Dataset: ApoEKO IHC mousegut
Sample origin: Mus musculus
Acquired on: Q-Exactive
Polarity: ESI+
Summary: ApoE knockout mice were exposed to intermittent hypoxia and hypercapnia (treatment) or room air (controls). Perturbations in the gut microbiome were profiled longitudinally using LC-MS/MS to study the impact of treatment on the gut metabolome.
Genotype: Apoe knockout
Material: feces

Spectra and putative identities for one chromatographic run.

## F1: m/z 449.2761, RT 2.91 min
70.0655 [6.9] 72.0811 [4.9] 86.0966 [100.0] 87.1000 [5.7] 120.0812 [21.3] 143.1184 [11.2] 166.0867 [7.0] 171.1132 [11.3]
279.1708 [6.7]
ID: Likely formula C23H36N4O5 ([M+H]+, ion C23H37N4O5+). Likely class: Polypeptides. Confidence 1.00.
Peak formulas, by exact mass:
279.1708 = C15H23N2O3+
171.1132 = C8H15N2O2+
166.0867 = C9H12NO2+
143.1184 = C7H15N2O+
120.0812 = C8H10N+
86.0966 = C5H12N+
72.0811 = C4H10N+
70.0655 = C4H8N+

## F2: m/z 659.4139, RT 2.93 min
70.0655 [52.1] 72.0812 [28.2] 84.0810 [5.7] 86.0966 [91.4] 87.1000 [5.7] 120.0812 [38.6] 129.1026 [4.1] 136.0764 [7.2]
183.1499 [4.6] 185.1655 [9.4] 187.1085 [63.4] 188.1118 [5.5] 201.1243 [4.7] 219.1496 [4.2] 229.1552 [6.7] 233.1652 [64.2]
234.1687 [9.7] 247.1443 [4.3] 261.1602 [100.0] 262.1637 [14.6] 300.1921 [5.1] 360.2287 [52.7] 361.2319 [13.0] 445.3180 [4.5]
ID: Likely formula C34H54N6O7 ([M+H]+, ion C34H55N6O7+). Confidence 0.97.
Peak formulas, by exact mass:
360.2287 = C20H30N3O3+
300.1921 = C14H26N3O4+
261.1602 = C15H21N2O2+
247.1443 = C14H19N2O2+
233.1652 = C14H21N2O+
229.1552 = C11H21N2O3+
219.1496 = C13H19N2O+
201.1243 = C9H17N2O3+
187.1085 = C8H15N2O3+
185.1655 = C10H21N2O+
183.1499 = C10H19N2O+
136.0764 = C8H10NO+
129.1026 = C6H13N2O+
120.0812 = C8H10N+
86.0966 = C5H12N+
84.0810 = C5H10N+
72.0812 = C4H10N+
70.0655 = C4H8N+

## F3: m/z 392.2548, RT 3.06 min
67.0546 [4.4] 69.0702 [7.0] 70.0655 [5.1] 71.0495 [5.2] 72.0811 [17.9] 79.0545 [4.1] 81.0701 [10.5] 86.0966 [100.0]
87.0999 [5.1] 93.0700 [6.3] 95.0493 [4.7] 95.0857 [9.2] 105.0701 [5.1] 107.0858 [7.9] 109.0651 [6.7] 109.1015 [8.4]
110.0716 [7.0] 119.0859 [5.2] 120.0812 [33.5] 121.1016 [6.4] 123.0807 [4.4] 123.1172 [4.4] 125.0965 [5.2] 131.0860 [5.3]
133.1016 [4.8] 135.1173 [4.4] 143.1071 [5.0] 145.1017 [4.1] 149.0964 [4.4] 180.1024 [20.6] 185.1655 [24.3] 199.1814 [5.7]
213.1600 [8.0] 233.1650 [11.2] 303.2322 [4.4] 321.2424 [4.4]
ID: Likely formula C21H33N3O4 ([M+H]+, ion C21H34N3O4+). Confidence 0.97.
Peak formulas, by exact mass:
303.2322 = C20H31O2+ (loss of CH3N3O2)
233.1650 = C14H21N2O+
213.1600 = C11H21N2O2+
199.1814 = C11H23N2O+
185.1655 = C10H21N2O+
180.1024 = C10H14NO2+
149.0964 = C10H13O+
145.1017 = C11H13+
143.1071 = C8H15O2+
135.1173 = C10H15+
133.1016 = C10H13+
131.0860 = C10H11+
125.0965 = C8H13O+
123.1172 = C9H15+
123.0807 = C8H11O+
121.1016 = C9H13+
120.0812 = C8H10N+
119.0859 = C9H11+
110.0716 = C5H8N3+
109.1015 = C8H13+
109.0651 = C7H9O+
107.0858 = C8H11+
105.0701 = C8H9+
95.0857 = C7H11+
95.0493 = C6H7O+
93.0700 = C7H9+
86.0966 = C5H12N+
81.0701 = C6H9+
79.0545 = C6H7+
72.0811 = C4H10N+
71.0495 = C4H7O+
70.0655 = C4H8N+
69.0702 = C5H9+
67.0546 = C5H7+

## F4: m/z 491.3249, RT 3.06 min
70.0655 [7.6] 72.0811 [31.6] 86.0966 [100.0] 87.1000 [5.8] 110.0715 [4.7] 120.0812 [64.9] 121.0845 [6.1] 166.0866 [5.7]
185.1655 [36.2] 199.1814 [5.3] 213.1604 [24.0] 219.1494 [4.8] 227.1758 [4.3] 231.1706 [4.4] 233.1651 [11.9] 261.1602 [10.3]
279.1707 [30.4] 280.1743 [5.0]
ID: Likely formula C26H42N4O5 ([M+H]+, ion C26H43N4O5+). Likely class: Polypeptides. Confidence 0.98.
Peak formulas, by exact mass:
279.1707 = C15H23N2O3+
261.1602 = C15H21N2O2+
233.1651 = C14H21N2O+
231.1706 = C11H23N2O3+
227.1758 = C12H23N2O2+
219.1494 = C13H19N2O+
213.1604 = C11H21N2O2+
199.1814 = C11H23N2O+
185.1655 = C10H21N2O+
166.0866 = C9H12NO2+
120.0812 = C8H10N+
110.0715 = C5H8N3+
86.0966 = C5H12N+
72.0811 = C4H10N+
70.0655 = C4H8N+

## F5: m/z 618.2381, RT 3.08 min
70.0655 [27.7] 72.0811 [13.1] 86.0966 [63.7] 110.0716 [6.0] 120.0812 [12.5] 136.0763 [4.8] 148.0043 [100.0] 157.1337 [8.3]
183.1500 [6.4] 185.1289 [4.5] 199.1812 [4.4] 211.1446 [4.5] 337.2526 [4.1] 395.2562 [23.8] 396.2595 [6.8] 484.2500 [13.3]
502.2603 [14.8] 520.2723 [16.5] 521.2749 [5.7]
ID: Likely formula C26H45NO10S2 ([M+Na]+, ion C26H45NNaO10S2+). Likely class: Steroids and steroid derivatives. Confidence 0.96.
Peak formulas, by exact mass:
520.2723 = C26H43NNaO6S+ (loss of H2O4S)
484.2500 = C25H40O7S+•
337.2526 = C24H33O+
136.0763 = C8H10NO+
120.0812 = C8H10N+
86.0966 = C5H12N+
72.0811 = C4H10N+
70.0655 = C4H8N+
Chance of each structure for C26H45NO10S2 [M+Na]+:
CC(CCC(=O)NCCS(=O)(=O)O)C1CCC2C3C(OS(=O)(=O)O)CC4CC(O)CCC4(C)C3CC(O)C12C: 10%
3-Sulfocholyltaurine, CC(CCC(=O)NCCS(=O)(=O)O)C1CCC2C3C(O)CC4CC(OS(=O)(=O)O)CCC4(C)C3CC(O)C12C: 9%
CC(CCC(=O)NCCS(=O)(=O)O)C1CCC2C3C(OS(=O)(=O)O)C(O)C4CC(O)CCC4(C)C3CCC12C: 6%
not listed: 75%

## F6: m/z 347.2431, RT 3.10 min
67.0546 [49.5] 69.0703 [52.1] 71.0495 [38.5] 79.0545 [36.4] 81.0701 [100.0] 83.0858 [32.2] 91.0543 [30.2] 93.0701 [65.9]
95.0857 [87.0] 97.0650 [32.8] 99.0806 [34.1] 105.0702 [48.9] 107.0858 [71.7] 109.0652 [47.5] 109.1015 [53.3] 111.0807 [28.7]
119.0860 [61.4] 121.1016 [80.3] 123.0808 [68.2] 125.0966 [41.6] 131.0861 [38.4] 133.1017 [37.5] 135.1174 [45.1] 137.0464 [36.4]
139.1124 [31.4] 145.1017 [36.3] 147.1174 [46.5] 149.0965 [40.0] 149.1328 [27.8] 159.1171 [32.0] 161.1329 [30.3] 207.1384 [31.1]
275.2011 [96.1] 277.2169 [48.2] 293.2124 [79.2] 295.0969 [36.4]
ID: Likely formula C18H34O6 ([M+H]+, ion C18H35O6+). Confidence 0.93.
Peak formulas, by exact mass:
293.2124 = C18H29O3+ (loss of 3 H2O)
275.2011 = C18H27O2+ (loss of H8O4)
161.1329 = C12H17+
159.1171 = C12H15+
149.1328 = C11H17+
149.0965 = C10H13O+
147.1174 = C11H15+
145.1017 = C11H13+
139.1124 = C9H15O+
135.1174 = C10H15+
133.1017 = C10H13+
131.0861 = C10H11+
125.0966 = C8H13O+
123.0808 = C8H11O+
121.1016 = C9H13+
119.0860 = C9H11+
111.0807 = C7H11O+
109.1015 = C8H13+
109.0652 = C7H9O+
107.0858 = C8H11+
105.0702 = C8H9+
99.0806 = C6H11O+
97.0650 = C6H9O+
95.0857 = C7H11+
93.0701 = C7H9+
91.0543 = C7H7+
83.0858 = C6H11+
81.0701 = C6H9+
79.0545 = C6H7+
71.0495 = C4H7O+
69.0703 = C5H9+
67.0546 = C5H7+

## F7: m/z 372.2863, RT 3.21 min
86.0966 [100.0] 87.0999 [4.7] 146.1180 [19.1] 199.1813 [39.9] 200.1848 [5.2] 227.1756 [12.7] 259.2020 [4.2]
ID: Likely formula C19H37N3O4 ([M+H]+, ion C19H38N3O4+). Confidence 0.96.
Peak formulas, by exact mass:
259.2020 = C13H27N2O3+
227.1756 = C12H23N2O2+
199.1813 = C11H23N2O+
146.1180 = C7H16NO2+
86.0966 = C5H12N+

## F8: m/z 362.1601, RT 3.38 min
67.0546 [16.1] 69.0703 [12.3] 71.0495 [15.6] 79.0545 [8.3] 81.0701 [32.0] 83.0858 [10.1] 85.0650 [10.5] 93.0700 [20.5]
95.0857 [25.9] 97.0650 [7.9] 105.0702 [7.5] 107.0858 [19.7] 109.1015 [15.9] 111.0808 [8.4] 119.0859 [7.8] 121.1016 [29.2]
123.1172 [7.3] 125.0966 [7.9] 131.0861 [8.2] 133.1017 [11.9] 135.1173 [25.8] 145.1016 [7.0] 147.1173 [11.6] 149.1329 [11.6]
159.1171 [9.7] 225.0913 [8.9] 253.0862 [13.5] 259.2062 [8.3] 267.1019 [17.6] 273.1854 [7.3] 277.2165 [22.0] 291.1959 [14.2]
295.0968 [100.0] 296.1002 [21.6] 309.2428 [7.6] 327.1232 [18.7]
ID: Likely formula C19H20O6 ([M+NH4]+, ion C19H24NO6+). Confidence 0.97.
Peak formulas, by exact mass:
327.1232 = C19H19O5+ (loss of H2O + NH3)
295.0968 = C18H15O4+ (loss of CH9NO2)
267.1019 = C17H15O3+ (loss of C2H9NO3)
253.0862 = C16H13O3+
225.0913 = C15H13O2+
159.1171 = C12H15+
149.1329 = C11H17+
147.1173 = C11H15+
145.1016 = C11H13+
135.1173 = C10H15+
133.1017 = C10H13+
131.0861 = C10H11+
125.0966 = C8H13O+
123.1172 = C9H15+
121.1016 = C9H13+
119.0859 = C9H11+
111.0808 = C7H11O+
109.1015 = C8H13+
107.0858 = C8H11+
105.0702 = C8H9+
97.0650 = C6H9O+
95.0857 = C7H11+
93.0700 = C7H9+
85.0650 = C5H9O+
83.0858 = C6H11+
81.0701 = C6H9+
79.0545 = C6H7+
71.0495 = C4H7O+
69.0703 = C5H9+
67.0546 = C5H7+

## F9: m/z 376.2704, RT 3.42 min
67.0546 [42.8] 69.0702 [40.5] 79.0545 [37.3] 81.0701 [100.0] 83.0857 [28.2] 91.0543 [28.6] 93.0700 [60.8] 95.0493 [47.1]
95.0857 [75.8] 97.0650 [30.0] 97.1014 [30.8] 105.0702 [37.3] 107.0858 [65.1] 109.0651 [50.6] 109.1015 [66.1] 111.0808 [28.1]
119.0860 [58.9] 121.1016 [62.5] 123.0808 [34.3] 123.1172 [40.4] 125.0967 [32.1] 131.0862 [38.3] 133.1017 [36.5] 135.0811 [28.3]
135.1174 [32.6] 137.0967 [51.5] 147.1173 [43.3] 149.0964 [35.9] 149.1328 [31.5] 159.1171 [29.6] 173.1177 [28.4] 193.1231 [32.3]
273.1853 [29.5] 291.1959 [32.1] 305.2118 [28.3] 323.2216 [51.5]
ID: Ion formula C19H38NO6+; adduct and structure open. Confidence 1.00.
Peak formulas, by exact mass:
323.2216 = C19H31O4+ (loss of 2 H2O + NH3)
305.2118 = C19H29O3+ (loss of H9NO3)
291.1959 = C18H27O3+ (loss of CH11NO3)
273.1853 = C18H25O2+
193.1231 = C12H17O2+
173.1177 = C9H17O3+
159.1171 = C12H15+
149.1328 = C11H17+
149.0964 = C10H13O+
147.1173 = C11H15+
137.0967 = C9H13O+
135.1174 = C10H15+
135.0811 = C9H11O+
133.1017 = C10H13+
131.0862 = C10H11+
125.0967 = C8H13O+
123.1172 = C9H15+
123.0808 = C8H11O+
121.1016 = C9H13+
119.0860 = C9H11+
111.0808 = C7H11O+
109.1015 = C8H13+
109.0651 = C7H9O+
107.0858 = C8H11+
105.0702 = C8H9+
97.1014 = C7H13+
97.0650 = C6H9O+
95.0857 = C7H11+
95.0493 = C6H7O+
93.0700 = C7H9+
91.0543 = C7H7+
83.0857 = C6H11+
81.0701 = C6H9+
79.0545 = C6H7+
69.0702 = C5H9+
67.0546 = C5H7+

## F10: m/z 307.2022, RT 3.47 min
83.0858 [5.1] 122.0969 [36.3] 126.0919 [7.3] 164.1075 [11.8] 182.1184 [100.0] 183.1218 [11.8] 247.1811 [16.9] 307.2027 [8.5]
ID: Ion formula probably C17H27N2O3+. Confidence 0.51.
Peak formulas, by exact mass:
307.2027 = precursor
247.1811 = C15H23N2O+ (loss of C2H4O2)
182.1184 = C10H16NO2+
164.1075 = C10H14NO+
126.0919 = C7H12NO+
122.0969 = C8H12N+
83.0858 = C6H11+

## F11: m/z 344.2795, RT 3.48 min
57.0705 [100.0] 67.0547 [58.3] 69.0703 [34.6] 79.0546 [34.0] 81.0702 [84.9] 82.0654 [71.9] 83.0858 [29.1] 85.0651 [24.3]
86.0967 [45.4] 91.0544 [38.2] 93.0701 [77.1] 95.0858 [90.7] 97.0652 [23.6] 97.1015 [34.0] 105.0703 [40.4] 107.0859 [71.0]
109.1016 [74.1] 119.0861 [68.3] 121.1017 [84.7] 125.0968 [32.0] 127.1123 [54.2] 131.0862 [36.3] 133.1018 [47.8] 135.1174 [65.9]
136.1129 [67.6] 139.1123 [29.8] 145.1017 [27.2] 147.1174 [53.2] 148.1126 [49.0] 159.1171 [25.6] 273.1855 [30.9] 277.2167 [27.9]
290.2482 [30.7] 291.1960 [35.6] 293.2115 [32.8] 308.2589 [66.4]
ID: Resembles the [M+H]+ spectrum of FA 18:1;O2 (m/z 315.2530); the precursor differs by +CH3N. That gives C19H37NO4 ([M+H]+). The link is tentative.
Peak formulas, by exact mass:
308.2589 = C19H34NO2+ (loss of 2 H2O)
290.2482 = C19H32NO+ (loss of 3 H2O)
159.1171 = C12H15+
148.1126 = C10H14N+
147.1174 = C11H15+
145.1017 = C11H13+
139.1123 = C9H15O+
136.1129 = C9H14N+
135.1174 = C10H15+
131.0862 = C10H11+
125.0968 = C8H13O+
121.1017 = C9H13+
119.0861 = C9H11+
109.1016 = C8H13+
107.0859 = C8H11+
105.0703 = C8H9+
97.1015 = C7H13+
97.0652 = C6H9O+
95.0858 = C7H11+
93.0701 = C7H9+
91.0544 = C7H7+
86.0967 = C5H12N+
85.0651 = C5H9O+
83.0858 = C6H11+
81.0702 = C6H9+
79.0546 = C6H7+
69.0703 = C5H9+
67.0547 = C5H7+
57.0705 = C4H9+

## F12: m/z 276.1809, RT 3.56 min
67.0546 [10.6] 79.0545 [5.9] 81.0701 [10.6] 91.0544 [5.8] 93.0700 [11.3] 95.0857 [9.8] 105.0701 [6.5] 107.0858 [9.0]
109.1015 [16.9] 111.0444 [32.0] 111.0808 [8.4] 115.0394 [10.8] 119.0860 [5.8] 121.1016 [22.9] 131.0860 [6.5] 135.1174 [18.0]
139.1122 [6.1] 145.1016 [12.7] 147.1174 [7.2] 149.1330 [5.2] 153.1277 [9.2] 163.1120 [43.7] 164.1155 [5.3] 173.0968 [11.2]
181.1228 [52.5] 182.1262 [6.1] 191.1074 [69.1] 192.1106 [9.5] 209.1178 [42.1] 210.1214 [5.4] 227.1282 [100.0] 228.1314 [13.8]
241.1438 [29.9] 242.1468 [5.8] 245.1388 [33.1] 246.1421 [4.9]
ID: Ion formula C13H26NO5+; adduct and structure open. Confidence 1.00.
Peak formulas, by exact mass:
245.1388 = C12H21O5+ (loss of CH5N)
241.1438 = C13H21O4+ (loss of H2O + NH3)
227.1282 = C12H19O4+ (loss of CH7NO)
209.1178 = C12H17O3+ (loss of CH9NO2)
191.1074 = C12H15O2+ (loss of CH11NO3)
181.1228 = C11H17O2+ (loss of C2H9NO3)
173.0968 = C12H13O+
163.1120 = C11H15O+
153.1277 = C10H17O+
149.1330 = C11H17+
147.1174 = C11H15+
145.1016 = C11H13+
139.1122 = C9H15O+
135.1174 = C10H15+
131.0860 = C10H11+
121.1016 = C9H13+
119.0860 = C9H11+
115.0394 = C5H7O3+
111.0808 = C7H11O+
111.0444 = C6H7O2+
109.1015 = C8H13+
107.0858 = C8H11+
105.0701 = C8H9+
95.0857 = C7H11+
93.0700 = C7H9+
91.0544 = C7H7+
81.0701 = C6H9+
79.0545 = C6H7+
67.0546 = C5H7+

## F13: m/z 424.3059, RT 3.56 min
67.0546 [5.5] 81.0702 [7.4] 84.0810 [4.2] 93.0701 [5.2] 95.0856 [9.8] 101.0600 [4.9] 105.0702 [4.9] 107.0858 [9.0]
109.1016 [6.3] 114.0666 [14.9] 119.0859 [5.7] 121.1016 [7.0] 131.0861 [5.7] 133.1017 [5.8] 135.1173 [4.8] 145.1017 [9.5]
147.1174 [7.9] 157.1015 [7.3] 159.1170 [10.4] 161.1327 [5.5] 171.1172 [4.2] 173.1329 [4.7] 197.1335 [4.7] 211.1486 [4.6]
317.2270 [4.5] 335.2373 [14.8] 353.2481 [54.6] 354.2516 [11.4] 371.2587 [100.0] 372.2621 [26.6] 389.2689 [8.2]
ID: Tentative: 3-Dehydrocholic acid (C24H38O5, [M+NH4]+), CC(CCC(=O)O)C1CCC2C3C(O)CC4CC(=O)CCC4(C)C3CC(O)C12C, or a close isomer.
Peak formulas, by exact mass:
371.2587 = C24H35O3+ (loss of 2 H2O + NH3)
353.2481 = C24H33O2+ (loss of H9NO3)
335.2373 = C24H31O+ (loss of H11NO4)
211.1486 = C16H19+
197.1335 = C15H17+
173.1329 = C13H17+
171.1172 = C13H15+
159.1170 = C12H15+
157.1015 = C12H13+
147.1174 = C11H15+
145.1017 = C11H13+
133.1017 = C10H13+
131.0861 = C10H11+
121.1016 = C9H13+
119.0859 = C9H11+
107.0858 = C8H11+
105.0702 = C8H9+
95.0856 = C7H11+
93.0701 = C7H9+
81.0702 = C6H9+
67.0546 = C5H7+

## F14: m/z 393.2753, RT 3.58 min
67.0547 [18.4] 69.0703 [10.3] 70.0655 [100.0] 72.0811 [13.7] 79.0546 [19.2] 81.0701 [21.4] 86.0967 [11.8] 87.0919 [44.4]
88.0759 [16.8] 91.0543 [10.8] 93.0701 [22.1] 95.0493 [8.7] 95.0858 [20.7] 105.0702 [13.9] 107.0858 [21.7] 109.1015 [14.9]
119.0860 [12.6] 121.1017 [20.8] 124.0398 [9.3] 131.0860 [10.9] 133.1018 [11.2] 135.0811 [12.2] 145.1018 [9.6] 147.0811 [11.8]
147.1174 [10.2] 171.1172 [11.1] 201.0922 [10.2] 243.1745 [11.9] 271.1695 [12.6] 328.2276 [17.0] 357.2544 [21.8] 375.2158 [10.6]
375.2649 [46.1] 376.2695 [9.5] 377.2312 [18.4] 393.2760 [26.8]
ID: Likely formula C22H36N2O4 ([M+H]+, ion C22H37N2O4+). Confidence 0.81.
Peak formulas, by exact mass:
393.2760 = precursor
375.2649 = C22H35N2O3+ (loss of H2O)
357.2544 = C22H33N2O2+ (loss of 2 H2O)
328.2276 = C21H30NO2+ (loss of CH7NO2)
243.1745 = C17H23O+
201.0922 = C13H13O2+
171.1172 = C13H15+
147.1174 = C11H15+
147.0811 = C10H11O+
145.1018 = C11H13+
135.0811 = C9H11O+
133.1018 = C10H13+
131.0860 = C10H11+
124.0398 = C6H6NO2+
121.1017 = C9H13+
119.0860 = C9H11+
109.1015 = C8H13+
107.0858 = C8H11+
105.0702 = C8H9+
95.0858 = C7H11+
95.0493 = C6H7O+
93.0701 = C7H9+
91.0543 = C7H7+
88.0759 = C4H10NO+
87.0919 = C4H11N2+
86.0967 = C5H12N+
81.0701 = C6H9+
79.0546 = C6H7+
72.0811 = C4H10N+
70.0655 = C4H8N+
69.0703 = C5H9+
67.0547 = C5H7+

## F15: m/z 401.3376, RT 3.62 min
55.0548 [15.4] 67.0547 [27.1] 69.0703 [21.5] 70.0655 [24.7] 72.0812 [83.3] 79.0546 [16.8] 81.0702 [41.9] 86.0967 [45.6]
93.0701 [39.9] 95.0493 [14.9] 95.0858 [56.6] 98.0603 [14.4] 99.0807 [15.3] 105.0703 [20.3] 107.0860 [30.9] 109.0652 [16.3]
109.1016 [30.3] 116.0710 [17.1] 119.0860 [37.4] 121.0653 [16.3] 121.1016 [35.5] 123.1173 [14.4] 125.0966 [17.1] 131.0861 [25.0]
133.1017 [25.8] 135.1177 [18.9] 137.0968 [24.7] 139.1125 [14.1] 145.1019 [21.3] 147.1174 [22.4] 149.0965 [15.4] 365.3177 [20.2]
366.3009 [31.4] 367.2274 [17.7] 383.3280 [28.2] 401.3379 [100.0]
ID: Ion formula probably C22H45N2O4+. Confidence 0.55.
Peak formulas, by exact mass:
401.3379 = precursor
383.3280 = C22H43N2O3+ (loss of H2O)
366.3009 = C22H40NO3+ (loss of H2O + NH3)
365.3177 = C22H41N2O2+ (loss of 2 H2O)
149.0965 = C10H13O+
147.1174 = C11H15+
145.1019 = C11H13+
139.1125 = C9H15O+
137.0968 = C9H13O+
135.1177 = C10H15+
133.1017 = C10H13+
131.0861 = C10H11+
125.0966 = C8H13O+
123.1173 = C9H15+
121.1016 = C9H13+
121.0653 = C8H9O+
119.0860 = C9H11+
116.0710 = C5H10NO2+
109.1016 = C8H13+
109.0652 = C7H9O+
107.0860 = C8H11+
105.0703 = C8H9+
99.0807 = C6H11O+
98.0603 = C5H8NO+
95.0858 = C7H11+
95.0493 = C6H7O+
93.0701 = C7H9+
86.0967 = C5H12N+
81.0702 = C6H9+
79.0546 = C6H7+
72.0812 = C4H10N+
70.0655 = C4H8N+
69.0703 = C5H9+
67.0547 = C5H7+
55.0548 = C4H7+

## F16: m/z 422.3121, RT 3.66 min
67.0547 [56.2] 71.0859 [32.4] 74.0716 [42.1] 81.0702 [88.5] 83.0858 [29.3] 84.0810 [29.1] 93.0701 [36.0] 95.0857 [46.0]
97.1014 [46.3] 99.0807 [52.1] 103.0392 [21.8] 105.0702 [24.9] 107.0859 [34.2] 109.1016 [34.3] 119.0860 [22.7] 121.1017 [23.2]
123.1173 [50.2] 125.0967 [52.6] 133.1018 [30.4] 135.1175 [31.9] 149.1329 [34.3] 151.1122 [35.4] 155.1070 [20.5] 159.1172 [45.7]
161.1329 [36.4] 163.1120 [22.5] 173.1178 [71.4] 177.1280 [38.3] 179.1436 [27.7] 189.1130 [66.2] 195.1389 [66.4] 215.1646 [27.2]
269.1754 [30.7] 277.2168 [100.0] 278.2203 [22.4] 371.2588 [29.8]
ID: Ion formula C21H44NO7+; adduct and structure open. Confidence 0.97.
Peak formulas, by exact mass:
277.2168 = C18H29O2+
215.1646 = C12H23O3+
195.1389 = C12H19O2+
189.1130 = C9H17O4+
179.1436 = C12H19O+
177.1280 = C12H17O+
173.1178 = C9H17O3+
163.1120 = C11H15O+
161.1329 = C12H17+
159.1172 = C12H15+
155.1070 = C9H15O2+
151.1122 = C10H15O+
149.1329 = C11H17+
135.1175 = C10H15+
133.1018 = C10H13+
125.0967 = C8H13O+
123.1173 = C9H15+
121.1017 = C9H13+
119.0860 = C9H11+
109.1016 = C8H13+
107.0859 = C8H11+
105.0702 = C8H9+
103.0392 = C4H7O3+
99.0807 = C6H11O+
97.1014 = C7H13+
95.0857 = C7H11+
93.0701 = C7H9+
83.0858 = C6H11+
81.0702 = C6H9+
71.0859 = C5H11+
67.0547 = C5H7+

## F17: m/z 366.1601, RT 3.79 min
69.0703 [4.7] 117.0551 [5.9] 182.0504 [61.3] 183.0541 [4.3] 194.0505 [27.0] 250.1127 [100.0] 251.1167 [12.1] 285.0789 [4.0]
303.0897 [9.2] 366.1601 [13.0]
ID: Likely formula C16H23N5O3S ([M+H]+, ion C16H24N5O3S+). Likely class: Purine nucleosides. Confidence 0.93.
Peak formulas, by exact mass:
366.1601 = precursor
250.1127 = C11H16N5S+
194.0505 = C7H8N5S+
182.0504 = C6H8N5S+
117.0551 = C5H9O3+
69.0703 = C5H9+
Chance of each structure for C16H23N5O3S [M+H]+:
CSc1nc(NCC=C(C)C)c2ncn(C3CC(O)C(CO)O3)c2n1 (in silico): 19%
not listed: 81%

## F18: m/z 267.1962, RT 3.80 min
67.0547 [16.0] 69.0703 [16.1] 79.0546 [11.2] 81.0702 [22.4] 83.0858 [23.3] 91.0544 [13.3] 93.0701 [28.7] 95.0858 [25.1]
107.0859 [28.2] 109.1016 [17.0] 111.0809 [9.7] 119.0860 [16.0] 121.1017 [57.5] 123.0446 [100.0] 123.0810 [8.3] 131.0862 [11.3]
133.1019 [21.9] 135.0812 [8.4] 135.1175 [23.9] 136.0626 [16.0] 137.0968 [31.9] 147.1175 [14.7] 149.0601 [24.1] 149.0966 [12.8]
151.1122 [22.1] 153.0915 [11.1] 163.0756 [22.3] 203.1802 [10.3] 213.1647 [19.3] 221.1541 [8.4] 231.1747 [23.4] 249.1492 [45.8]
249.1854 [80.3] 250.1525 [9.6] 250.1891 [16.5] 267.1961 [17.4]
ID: Ion formula C16H27O3+; adduct and structure open. Confidence 0.99.
Peak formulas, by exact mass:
267.1961 = precursor
249.1854 = C16H25O2+ (loss of H2O)
231.1747 = C16H23O+ (loss of 2 H2O)
221.1541 = C14H21O2+ (loss of C2H6O)
213.1647 = C16H21+ (loss of 3 H2O)
203.1802 = C15H23+ (loss of CH2O2 + H2O)
153.0915 = C9H13O2+
151.1122 = C10H15O+
149.0966 = C10H13O+
147.1175 = C11H15+
137.0968 = C9H13O+
135.1175 = C10H15+
135.0812 = C9H11O+
133.1019 = C10H13+
131.0862 = C10H11+
123.0810 = C8H11O+
123.0446 = C7H7O2+
121.1017 = C9H13+
119.0860 = C9H11+
111.0809 = C7H11O+
109.1016 = C8H13+
107.0859 = C8H11+
95.0858 = C7H11+
93.0701 = C7H9+
91.0544 = C7H7+
83.0858 = C6H11+
81.0702 = C6H9+
79.0546 = C6H7+
69.0703 = C5H9+
67.0547 = C5H7+
